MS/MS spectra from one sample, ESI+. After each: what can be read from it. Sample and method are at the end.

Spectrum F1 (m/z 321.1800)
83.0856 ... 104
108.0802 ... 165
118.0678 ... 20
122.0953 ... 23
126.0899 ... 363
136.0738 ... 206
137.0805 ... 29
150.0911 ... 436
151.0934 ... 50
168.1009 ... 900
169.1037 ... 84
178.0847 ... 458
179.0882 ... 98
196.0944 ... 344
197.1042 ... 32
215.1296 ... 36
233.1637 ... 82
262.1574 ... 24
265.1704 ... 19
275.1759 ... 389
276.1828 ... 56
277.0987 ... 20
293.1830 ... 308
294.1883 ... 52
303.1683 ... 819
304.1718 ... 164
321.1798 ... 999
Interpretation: C17H25N2O4+; most likely C17H24N2O4 as [M+H]+. No structure assigned. Confidence 0.90. Eluted at 3.5 min.
Peaks:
  83.0856 C6H11+
  108.0802 C7H10N+
  126.0899 C7H12NO+
  136.0738 C8H10NO+
  168.1009 C9H14NO2+
  178.0847 C10H12NO2+
  196.0944 C10H14NO3+
  233.1637 C14H21N2O+ (loss of C3H4O3)
  293.1830 C16H25N2O3+ (loss of CO)
  303.1683 C17H23N2O3+ (loss of H2O)
  321.1798 C17H25N2O4+ precursor

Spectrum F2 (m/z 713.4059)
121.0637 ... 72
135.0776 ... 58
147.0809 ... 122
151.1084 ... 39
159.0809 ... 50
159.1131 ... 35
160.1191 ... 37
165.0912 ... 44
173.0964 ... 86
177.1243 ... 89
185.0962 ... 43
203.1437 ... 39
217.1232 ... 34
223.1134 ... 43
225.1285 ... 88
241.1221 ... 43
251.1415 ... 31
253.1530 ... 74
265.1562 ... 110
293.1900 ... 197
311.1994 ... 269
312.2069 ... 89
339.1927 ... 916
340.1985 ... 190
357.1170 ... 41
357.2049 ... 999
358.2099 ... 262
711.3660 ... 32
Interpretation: Composition C44H57O8+; not identified further. Confidence 0.94. Eluted at 4.1 min.
Peaks:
  121.0637 C8H9O+
  265.1562 C19H21O+
  311.1994 C21H27O2+
  339.1927 C22H27O3+
  357.2049 C22H29O4+

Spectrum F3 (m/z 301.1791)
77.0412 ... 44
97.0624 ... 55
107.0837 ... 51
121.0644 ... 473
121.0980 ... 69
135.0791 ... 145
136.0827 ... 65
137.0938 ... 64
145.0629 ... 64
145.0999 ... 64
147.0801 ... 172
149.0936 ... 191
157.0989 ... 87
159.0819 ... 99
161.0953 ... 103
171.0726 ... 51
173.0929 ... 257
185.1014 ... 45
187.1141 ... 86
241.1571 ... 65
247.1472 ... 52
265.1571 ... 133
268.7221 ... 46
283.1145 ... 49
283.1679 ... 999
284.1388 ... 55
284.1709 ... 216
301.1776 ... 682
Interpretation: C19H25O3+; most likely C19H24O3 as [M+H]+. No structure assigned. Likely class: Steroids and steroid derivatives. Confidence 0.94. Eluted at 3.7 min.
Ranked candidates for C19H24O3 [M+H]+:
  14% CC12C=CC(=O)C=C1CCC1C2C(O)CC2(C)C(=O)CCC12
  4% CC12C=CC(=O)CC1=CC(O)C1C2CCC2(C)C(=O)CCC12
  3% CC12C=CC(=O)C=C1CCC1C2CC(O)C2(C)C(=O)CCC12
  3% 14-Hydroxyandrosta-1,4-diene-3,17-dione, CC12C=CC(=O)C=C1CCC1C2CCC2(C)C(=O)CCC12O
  76% not listed
Peaks:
  107.0837 C8H11+
  121.0644 C8H9O+
  135.0791 C9H11O+
  145.0629 C10H9O+
  145.0999 C11H13+
  147.0801 C10H11O+
  157.0989 C12H13+
  161.0953 C11H13O+
  241.1571 C17H21O+ (loss of C2H4O2)
  247.1472 C19H19+ (loss of 3 H2O)
  265.1571 C19H21O+ (loss of 2 H2O)
  283.1679 C19H23O2+ (loss of H2O)
  301.1776 C19H25O3+ precursor

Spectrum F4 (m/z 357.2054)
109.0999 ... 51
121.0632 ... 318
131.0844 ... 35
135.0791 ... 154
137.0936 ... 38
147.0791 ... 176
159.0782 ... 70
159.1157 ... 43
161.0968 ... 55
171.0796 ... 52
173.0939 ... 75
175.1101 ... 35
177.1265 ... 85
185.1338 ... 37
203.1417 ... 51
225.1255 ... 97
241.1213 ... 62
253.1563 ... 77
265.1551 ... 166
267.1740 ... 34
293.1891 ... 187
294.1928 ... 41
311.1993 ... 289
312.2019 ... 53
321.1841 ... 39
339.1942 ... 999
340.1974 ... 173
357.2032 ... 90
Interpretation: Composition C22H29O4+; not identified further. Confidence 1.00. Eluted at 4.1 min.
Peaks:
  109.0999 C8H13+
  121.0632 C8H9O+
  135.0791 C9H11O+
  147.0791 C10H11O+
  159.0782 C11H11O+
  159.1157 C12H15+
  171.0796 C12H11O+
  173.0939 C12H13O+
  177.1265 C12H17O+
  203.1417 C14H19O+
  225.1255 C16H17O+
  241.1213 C16H17O2+
  253.1563 C18H21O+
  265.1551 C19H21O+ (loss of C3H8O3)
  293.1891 C21H25O+ (loss of CH2O2 + H2O)
  311.1993 C21H27O2+ (loss of CH2O2)
  339.1942 C22H27O3+ (loss of H2O)
  357.2032 C22H29O4+ precursor

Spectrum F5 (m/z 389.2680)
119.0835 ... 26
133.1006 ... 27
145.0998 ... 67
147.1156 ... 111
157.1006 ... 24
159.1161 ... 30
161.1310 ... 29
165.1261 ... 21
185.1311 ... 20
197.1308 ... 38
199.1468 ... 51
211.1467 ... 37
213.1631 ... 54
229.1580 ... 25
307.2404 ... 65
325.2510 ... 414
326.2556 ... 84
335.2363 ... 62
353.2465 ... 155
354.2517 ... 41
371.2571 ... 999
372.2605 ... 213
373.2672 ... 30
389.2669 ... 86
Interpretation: Composition C24H37O4+; not identified further. Confidence 1.00. Eluted at 5.1 min.
Peaks:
  145.0998 C11H13+
  147.1156 C11H15+
  199.1468 C15H19+
  213.1631 C16H21+
  307.2404 C23H31+ (loss of CH6O4)
  325.2510 C23H33O+ (loss of CH2O2 + H2O)
  353.2465 C24H33O2+ (loss of 2 H2O)
  371.2571 C24H35O3+ (loss of H2O)
  389.2669 C24H37O4+ precursor

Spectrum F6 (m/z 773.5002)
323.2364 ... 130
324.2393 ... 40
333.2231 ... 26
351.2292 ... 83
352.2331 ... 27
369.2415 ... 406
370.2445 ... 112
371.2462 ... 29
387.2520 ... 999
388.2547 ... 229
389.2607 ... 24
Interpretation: Composition C48H69O8+; not identified further. Confidence 0.93. Eluted at 4.7 min.
Peaks:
  351.2292 C24H31O2+
  387.2520 C24H35O4+

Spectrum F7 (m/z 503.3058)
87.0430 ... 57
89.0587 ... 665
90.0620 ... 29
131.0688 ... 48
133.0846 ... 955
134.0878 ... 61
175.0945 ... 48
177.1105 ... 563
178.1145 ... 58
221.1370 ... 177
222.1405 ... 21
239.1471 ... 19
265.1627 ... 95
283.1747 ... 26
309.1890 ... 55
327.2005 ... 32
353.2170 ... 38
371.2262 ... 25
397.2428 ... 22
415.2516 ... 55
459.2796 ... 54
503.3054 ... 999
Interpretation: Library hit: undecaethylene glycol; C22H46O12; [M+H]+; OCCOCCOCCOCCOCCOCCOCCOCCOCCOCCOCCO. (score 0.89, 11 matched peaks). Eluted at 2.8 min.
Peaks:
  87.0430 C4H7O2+
  89.0587 C4H9O2+ (*CCOCCO)
  131.0688 C6H11O3+
  133.0846 C6H13O3+ (*CCOCCOCCO)
  175.0945 C8H15O4+
  177.1105 C8H17O4+ (*CCOCCOCCOCCO)
  221.1370 C10H21O5+ (*CCOCCOCCOCCOCCO)
  239.1471 C10H23O6+ (*OCCOCCOCCOCCOCCO)
  265.1627 C12H25O6+ (*CCOCCOCCOCCOCCOCCO)
  327.2005 C14H31O8+ (*OCCOCCOCCOCCOCCOCCOCCO)
  503.3054 C22H47O12+ precursor

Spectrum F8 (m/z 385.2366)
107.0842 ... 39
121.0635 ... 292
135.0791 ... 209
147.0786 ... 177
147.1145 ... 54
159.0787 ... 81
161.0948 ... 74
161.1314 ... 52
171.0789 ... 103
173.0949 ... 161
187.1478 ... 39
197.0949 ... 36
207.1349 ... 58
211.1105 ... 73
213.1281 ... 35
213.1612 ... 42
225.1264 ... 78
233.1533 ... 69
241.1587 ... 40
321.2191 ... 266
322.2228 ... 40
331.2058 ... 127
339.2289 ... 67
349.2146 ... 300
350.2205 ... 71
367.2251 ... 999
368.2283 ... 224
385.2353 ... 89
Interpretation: Composition C24H33O4+; not identified further. Confidence 1.00. Eluted at 4.6 min.
Peaks:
  121.0635 C8H9O+
  135.0791 C9H11O+
  147.0786 C10H11O+
  159.0787 C11H11O+
  161.0948 C11H13O+
  161.1314 C12H17+
  171.0789 C12H11O+
  173.0949 C12H13O+
  207.1349 C13H19O2+
  211.1105 C15H15O+
  213.1612 C16H21+
  225.1264 C16H17O+
  321.2191 C23H29O+ (loss of CH2O2 + H2O)
  339.2289 C23H31O2+ (loss of CH2O2)
  349.2146 C24H29O2+ (loss of 2 H2O)
  367.2251 C24H31O3+ (loss of H2O)
  385.2353 C24H33O4+ precursor

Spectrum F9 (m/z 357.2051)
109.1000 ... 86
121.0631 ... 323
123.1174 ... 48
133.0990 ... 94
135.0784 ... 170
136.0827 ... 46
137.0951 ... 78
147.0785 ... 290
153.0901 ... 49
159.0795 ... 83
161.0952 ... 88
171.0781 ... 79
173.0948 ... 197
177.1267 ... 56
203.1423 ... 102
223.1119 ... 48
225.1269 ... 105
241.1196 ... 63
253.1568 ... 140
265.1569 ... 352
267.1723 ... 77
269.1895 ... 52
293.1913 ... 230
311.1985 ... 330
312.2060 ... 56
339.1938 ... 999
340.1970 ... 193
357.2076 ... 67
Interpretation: Composition C22H29O4+; not identified further. Confidence 1.00. Eluted at 4.1 min.
Peaks:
  109.1000 C8H13+
  121.0631 C8H9O+
  133.0990 C10H13+
  135.0784 C9H11O+
  137.0951 C9H13O+
  147.0785 C10H11O+
  153.0901 C9H13O2+
  159.0795 C11H11O+
  161.0952 C11H13O+
  171.0781 C12H11O+
  173.0948 C12H13O+
  177.1267 C12H17O+
  203.1423 C14H19O+
  241.1196 C16H17O2+
  253.1568 C18H21O+
  265.1569 C19H21O+ (loss of C3H8O3)
  267.1723 C19H23O+ (loss of C3H6O3)
  311.1985 C21H27O2+ (loss of CH2O2)
  339.1938 C22H27O3+ (loss of H2O)

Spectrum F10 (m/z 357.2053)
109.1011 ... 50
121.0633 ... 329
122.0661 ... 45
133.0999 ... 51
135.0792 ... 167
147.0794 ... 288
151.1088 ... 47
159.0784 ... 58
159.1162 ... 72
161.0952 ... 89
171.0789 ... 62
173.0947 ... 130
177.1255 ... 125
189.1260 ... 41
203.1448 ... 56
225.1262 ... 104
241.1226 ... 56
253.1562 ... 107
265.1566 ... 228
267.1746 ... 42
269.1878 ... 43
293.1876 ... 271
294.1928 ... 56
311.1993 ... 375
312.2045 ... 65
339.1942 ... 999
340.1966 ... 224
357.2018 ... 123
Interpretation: Composition C22H29O4+; not identified further. Confidence 1.00. Eluted at 4.1 min.
Peaks:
  109.1011 C8H13+
  121.0633 C8H9O+
  133.0999 C10H13+
  135.0792 C9H11O+
  147.0794 C10H11O+
  159.0784 C11H11O+
  159.1162 C12H15+
  161.0952 C11H13O+
  171.0789 C12H11O+
  173.0947 C12H13O+
  177.1255 C12H17O+
  189.1260 C13H17O+
  225.1262 C16H17O+
  253.1562 C18H21O+
  265.1566 C19H21O+ (loss of C3H8O3)
  269.1878 C19H25O+ (loss of C3H4O3)
  293.1876 C21H25O+ (loss of CH2O2 + H2O)
  311.1993 C21H27O2+ (loss of CH2O2)
  339.1942 C22H27O3+ (loss of H2O)
  357.2018 C22H29O4+ precursor

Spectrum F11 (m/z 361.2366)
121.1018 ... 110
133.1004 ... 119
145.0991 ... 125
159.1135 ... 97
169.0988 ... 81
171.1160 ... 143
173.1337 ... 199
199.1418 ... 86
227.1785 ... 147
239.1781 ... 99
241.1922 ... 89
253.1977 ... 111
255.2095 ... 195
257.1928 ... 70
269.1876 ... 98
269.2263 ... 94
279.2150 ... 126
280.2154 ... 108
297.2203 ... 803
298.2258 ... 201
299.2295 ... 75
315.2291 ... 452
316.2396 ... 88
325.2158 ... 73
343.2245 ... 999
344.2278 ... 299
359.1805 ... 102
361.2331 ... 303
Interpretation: C22H33O4+; most likely C22H32O4 as [M+H]+. No structure assigned. Confidence 0.95. Eluted at 4.6 min.
Ranked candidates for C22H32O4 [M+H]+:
  10% CC(C(=O)O)C1CCC2C3CCC4CC5CCC4(C)C3(O5)C(=O)CC12C
  3% CC(=O)C1(O)CCC2C3CC=C4CC(OC=O)CCC4(C)C3CCC21C
  3% CC(=O)C1(C(=O)O)CCC2C3CC=C4CC(O)CCC4(C)C3CCC21C
  84% not listed
Peaks:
  133.1004 C10H13+
  145.0991 C11H13+
  169.0988 C13H13+
  171.1160 C13H15+
  227.1785 C17H23+
  239.1781 C18H23+
  241.1922 C18H25+
  255.2095 C19H27+
  269.1876 C19H25O+ (loss of C3H8O3)
  280.2154 C21H28+•
  297.2203 C21H29O+ (loss of CH2O2 + H2O)
  315.2291 C21H31O2+ (loss of CH2O2)
  343.2245 C22H31O3+ (loss of H2O)
  361.2331 C22H33O4+ precursor

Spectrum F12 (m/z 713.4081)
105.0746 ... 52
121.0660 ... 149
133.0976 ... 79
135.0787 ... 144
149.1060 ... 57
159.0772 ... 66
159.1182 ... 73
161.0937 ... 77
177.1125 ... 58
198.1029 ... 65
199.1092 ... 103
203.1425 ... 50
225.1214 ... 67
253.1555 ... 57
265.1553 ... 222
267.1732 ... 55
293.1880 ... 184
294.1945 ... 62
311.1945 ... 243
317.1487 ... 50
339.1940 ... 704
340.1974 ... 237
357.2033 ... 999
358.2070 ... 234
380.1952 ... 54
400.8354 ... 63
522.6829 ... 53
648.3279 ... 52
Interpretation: Composition C44H57O8+; not identified further. Confidence 0.94. Eluted at 4.1 min.
Peaks:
  135.0787 C9H11O+
  161.0937 C11H13O+
  199.1092 C14H15O+
  203.1425 C14H19O+
  253.1555 C18H21O+
  265.1553 C19H21O+
  267.1732 C19H23O+
  293.1880 C21H25O+
  339.1940 C22H27O3+
  357.2033 C22H29O4+

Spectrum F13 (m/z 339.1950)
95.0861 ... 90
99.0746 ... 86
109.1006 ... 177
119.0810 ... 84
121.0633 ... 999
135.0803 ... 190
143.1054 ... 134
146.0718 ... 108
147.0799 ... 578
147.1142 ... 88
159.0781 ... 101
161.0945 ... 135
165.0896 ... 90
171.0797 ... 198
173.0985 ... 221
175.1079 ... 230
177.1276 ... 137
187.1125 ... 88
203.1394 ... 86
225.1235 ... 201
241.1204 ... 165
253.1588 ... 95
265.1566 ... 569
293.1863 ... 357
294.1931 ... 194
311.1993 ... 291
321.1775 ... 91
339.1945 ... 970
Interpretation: Composition C22H27O3+; not identified further. Confidence 1.00. Eluted at 4.1 min.
Peaks:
  109.1006 C8H13+
  121.0633 C8H9O+
  143.1054 C8H15O2+
  146.0718 C10H10O+•
  147.0799 C10H11O+
  159.0781 C11H11O+
  161.0945 C11H13O+
  165.0896 C10H13O2+
  171.0797 C12H11O+
  241.1204 C16H17O2+ (loss of C6H10O)
  265.1566 C19H21O+ (loss of C3H6O2)
  293.1863 C21H25O+ (loss of CH2O2)
  311.1993 C21H27O2+ (loss of CO)
  339.1945 C22H27O3+ precursor

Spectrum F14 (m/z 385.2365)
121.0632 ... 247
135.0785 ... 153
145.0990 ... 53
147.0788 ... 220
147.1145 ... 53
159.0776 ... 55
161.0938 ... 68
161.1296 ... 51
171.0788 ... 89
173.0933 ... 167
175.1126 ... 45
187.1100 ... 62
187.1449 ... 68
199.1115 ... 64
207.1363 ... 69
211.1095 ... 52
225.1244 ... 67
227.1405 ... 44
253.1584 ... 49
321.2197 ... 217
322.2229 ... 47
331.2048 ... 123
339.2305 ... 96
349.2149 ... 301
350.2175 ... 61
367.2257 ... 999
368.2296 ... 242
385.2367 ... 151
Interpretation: Level 3: related to the [M+H-2H2O]+ ion of 3-alpha-7-beta-12-keto, CC(CCC(=O)O)C1CCC2C3C(O)CC4CC(O)CCC4(C)C3CC(=O)C12C, with +O -H2 (+13.9793 Da). 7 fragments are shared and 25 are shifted. That gives C24H33O4+. Treat the relationship as a lead only. Eluted at 4.6 min.
Peaks:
  121.0632 C8H9O+
  135.0785 C9H11O+
  145.0990 C11H13+
  147.0788 C10H11O+
  161.0938 C11H13O+
  171.0788 C12H11O+
  187.1100 C13H15O+
  211.1095 C15H15O+
  225.1244 C16H17O+
  227.1405 C16H19O+
  321.2197 C23H29O+ (loss of CH2O2 + H2O)
  331.2048 C24H27O+ (loss of 3 H2O)
  339.2305 C23H31O2+ (loss of CH2O2)
  349.2149 C24H29O2+ (loss of 2 H2O)
  367.2257 C24H31O3+ (loss of H2O)
  385.2367 C24H33O4+ precursor

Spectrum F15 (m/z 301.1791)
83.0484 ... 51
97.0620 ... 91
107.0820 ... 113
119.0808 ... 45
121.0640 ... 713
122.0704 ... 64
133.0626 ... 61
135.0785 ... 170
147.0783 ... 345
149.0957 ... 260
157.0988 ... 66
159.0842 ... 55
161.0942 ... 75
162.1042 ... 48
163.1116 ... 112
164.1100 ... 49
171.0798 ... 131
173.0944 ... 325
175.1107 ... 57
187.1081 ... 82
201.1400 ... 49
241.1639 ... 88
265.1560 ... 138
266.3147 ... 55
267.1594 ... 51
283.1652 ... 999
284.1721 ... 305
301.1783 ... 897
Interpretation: Composition C19H25O3+; not identified further. Likely class: Steroids and steroid derivatives. Confidence 1.00. Eluted at 3.7 min.
Peaks:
  83.0484 C5H7O+
  121.0640 C8H9O+
  135.0785 C9H11O+
  147.0783 C10H11O+
  149.0957 C10H13O+
  157.0988 C12H13+
  161.0942 C11H13O+
  171.0798 C12H11O+
  173.0944 C12H13O+
  175.1107 C12H15O+
  265.1560 C19H21O+ (loss of 2 H2O)
  283.1652 C19H23O2+ (loss of H2O)
  301.1783 C19H25O3+ precursor

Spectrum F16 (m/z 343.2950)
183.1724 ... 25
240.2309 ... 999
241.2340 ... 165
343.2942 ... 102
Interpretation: Composition C19H39N2O3+; not identified further. Confidence 1.00. Eluted at 4.6 min.
Peaks:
  240.2309 C15H30NO+
  343.2942 C19H39N2O3+ precursor

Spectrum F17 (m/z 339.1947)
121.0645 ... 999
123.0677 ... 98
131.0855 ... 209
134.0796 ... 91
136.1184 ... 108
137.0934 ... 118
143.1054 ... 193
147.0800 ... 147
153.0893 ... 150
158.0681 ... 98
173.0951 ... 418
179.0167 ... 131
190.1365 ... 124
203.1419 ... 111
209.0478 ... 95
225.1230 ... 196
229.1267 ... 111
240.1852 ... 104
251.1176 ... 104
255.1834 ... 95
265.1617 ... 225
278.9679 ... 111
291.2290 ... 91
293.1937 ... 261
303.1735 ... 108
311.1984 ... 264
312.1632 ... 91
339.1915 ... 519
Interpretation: Composition C22H27O3+; not identified further. Confidence 0.97. Eluted at 4.1 min.
Ranked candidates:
  26% vamorolone, CC1CC2C3CCC4=CC(=O)C=CC4(C)C3=CCC2(C)C1(O)C(=O)CO as [M+H-H2O]+
  17% COc1ccc2c(c1)CCC1C2CCC2(C)C(=O)C=CC12CCC=O as [M+H]+
  11% COc1ccc2c(c1)CCC1C2CCC2(C)C3(O)CCC12C=CC3=O as [M+H]+
  6% COc1ccc2c(c1)CCC1C3=CC(C)=C(OC(C)=O)C3(C)CCC21 as [M+H]+
  40% not listed
Peaks:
  121.0645 C8H9O+
  143.1054 C8H15O2+
  147.0800 C10H11O+
  153.0893 C9H13O2+
  173.0951 C12H13O+
  203.1419 C14H19O+
  240.1852 C18H24+•
  303.1735 C22H23O+ (loss of 2 H2O)
  311.1984 C21H27O2+ (loss of CO)
  339.1915 C22H27O3+ precursor

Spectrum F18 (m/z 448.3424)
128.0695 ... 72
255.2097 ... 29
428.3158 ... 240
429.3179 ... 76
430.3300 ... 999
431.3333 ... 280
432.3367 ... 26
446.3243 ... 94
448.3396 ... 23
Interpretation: Composition C27H46NO4+; not identified further. Confidence 1.00. Eluted at 3.9 min.
Peaks:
  128.0695 C6H10NO2+
  430.3300 C27H44NO3+ (loss of H2O)
  448.3396 C27H46NO4+ precursor

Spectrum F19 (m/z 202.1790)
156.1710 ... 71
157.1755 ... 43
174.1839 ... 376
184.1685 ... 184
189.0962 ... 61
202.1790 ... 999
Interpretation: C11H24NO2+; most likely C11H23NO2 as [M+H]+. No structure assigned. Confidence 0.96. Eluted at 4.4 min.
Ranked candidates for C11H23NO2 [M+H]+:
  18% CCCCCCCCN(C=O)CCO (in silico)
  82% not listed
Peaks:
  174.1839 C10H24NO+ (loss of CO)
  184.1685 C11H22NO+ (loss of H2O)
  202.1790 C11H24NO2+ precursor

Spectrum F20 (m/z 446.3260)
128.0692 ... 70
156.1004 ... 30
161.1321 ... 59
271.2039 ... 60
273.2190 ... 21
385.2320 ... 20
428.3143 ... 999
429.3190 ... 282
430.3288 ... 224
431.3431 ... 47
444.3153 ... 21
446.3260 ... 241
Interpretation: Composition C27H44NO4+; not identified further. Confidence 1.00. Eluted at 3.9 min.
Peaks:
  128.0692 C6H10NO2+
  271.2039 C19H27O+
  428.3143 C27H42NO3+ (loss of H2O)
  446.3260 C27H44NO4+ precursor

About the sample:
Source: Homo sapiens
Instrument: maXis impact HD
Study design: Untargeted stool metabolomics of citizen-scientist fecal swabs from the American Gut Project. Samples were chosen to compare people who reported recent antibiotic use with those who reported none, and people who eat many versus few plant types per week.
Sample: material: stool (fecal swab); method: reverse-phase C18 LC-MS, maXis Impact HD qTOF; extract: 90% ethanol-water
Study: American Gut Phase 1 - Metabolomics
